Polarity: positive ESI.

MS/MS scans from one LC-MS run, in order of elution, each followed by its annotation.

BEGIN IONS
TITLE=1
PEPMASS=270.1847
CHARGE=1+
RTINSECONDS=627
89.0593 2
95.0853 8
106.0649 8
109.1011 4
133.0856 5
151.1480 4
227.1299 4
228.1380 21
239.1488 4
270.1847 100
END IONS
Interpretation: Composition C18H24NO+; not identified further. Confidence 0.99.
Annotated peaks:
270.1847 C18H24NO+ (precursor)
228.1380 C15H18NO+ (loss of C3H6)
227.1299 C15H17NO+•
151.1480 C11H19+
109.1011 C8H13+
106.0649 C7H8N+
95.0853 C7H11+

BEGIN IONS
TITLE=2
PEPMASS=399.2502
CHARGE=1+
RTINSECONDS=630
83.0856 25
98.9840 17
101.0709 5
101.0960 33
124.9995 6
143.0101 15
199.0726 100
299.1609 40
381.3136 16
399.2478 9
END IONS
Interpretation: C18H39O7P, seen as [M+H]+. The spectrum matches Tri(butoxyethyl)phosphate, CCCCOCCOP(=O)(OCCOCCCC)OCCOCCCC (MSI level 2).
Annotated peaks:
399.2478 C18H40O7P+ (precursor)
299.1609 C12H28O6P+ from *OP(=O)(OCCOCCCC)OCCOCCCC
199.0726 C6H16O5P+
143.0101 C2H8O5P+
124.9995 C2H6O4P+
101.0960 C6H13O+ from *CCOCCCC
98.9840 H4O4P+
83.0856 C6H11+

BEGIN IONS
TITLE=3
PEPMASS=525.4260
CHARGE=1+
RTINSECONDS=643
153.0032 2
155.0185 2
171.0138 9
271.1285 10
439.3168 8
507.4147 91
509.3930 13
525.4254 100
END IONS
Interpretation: Ion C30H57N2O5+; neutral C30H56N2O5, RDBE 4; structure open.
Annotated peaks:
525.4254 C30H57N2O5+ (precursor)
509.3930 C29H53N2O5+ (loss of CH4)
507.4147 C30H55N2O4+ (loss of H2O)
439.3168 C24H43N2O5+ (loss of C6H14)
271.1285 C12H19N2O5+

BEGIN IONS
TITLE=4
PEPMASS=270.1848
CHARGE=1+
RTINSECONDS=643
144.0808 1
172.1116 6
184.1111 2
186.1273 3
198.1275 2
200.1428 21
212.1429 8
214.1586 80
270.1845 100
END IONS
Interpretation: Tentative composition C18H24NO+. Confidence 0.87.
Annotated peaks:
270.1845 C18H24NO+ (precursor)
214.1586 C15H20N+ (loss of C3H4O)
212.1429 C15H18N+ (loss of C3H6O)
200.1428 C14H18N+ (loss of C4H6O)
172.1116 C12H14N+ (loss of C6H10O)
Structure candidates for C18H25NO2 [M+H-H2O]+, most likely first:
0.30 Allylprodine, C=CCC1CN(C)CCC1(OC(=O)CC)c1ccccc1
0.70 something else

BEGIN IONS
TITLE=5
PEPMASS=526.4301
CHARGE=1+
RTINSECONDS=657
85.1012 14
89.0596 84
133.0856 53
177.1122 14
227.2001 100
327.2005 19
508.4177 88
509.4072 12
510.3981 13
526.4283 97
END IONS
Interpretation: Likely formula C27H56O8 ([M+NH4]+, ion C27H60NO8+). Confidence 0.91.
Annotated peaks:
526.4283 C27H60NO8+ (precursor)
510.3981 C26H56NO8+ (loss of CH4)
327.2005 C14H31O8+
227.2001 C14H27O2+
85.1012 C6H13+
Structure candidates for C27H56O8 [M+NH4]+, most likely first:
0.45 CCCCCCCCCCCCCOCCOCCOCCOCCOCCOCCOCCO
0.06 CC(C)CCCCCCCCCCOCCOCCOCCOCCOCCOCCOCCO
0.49 something else
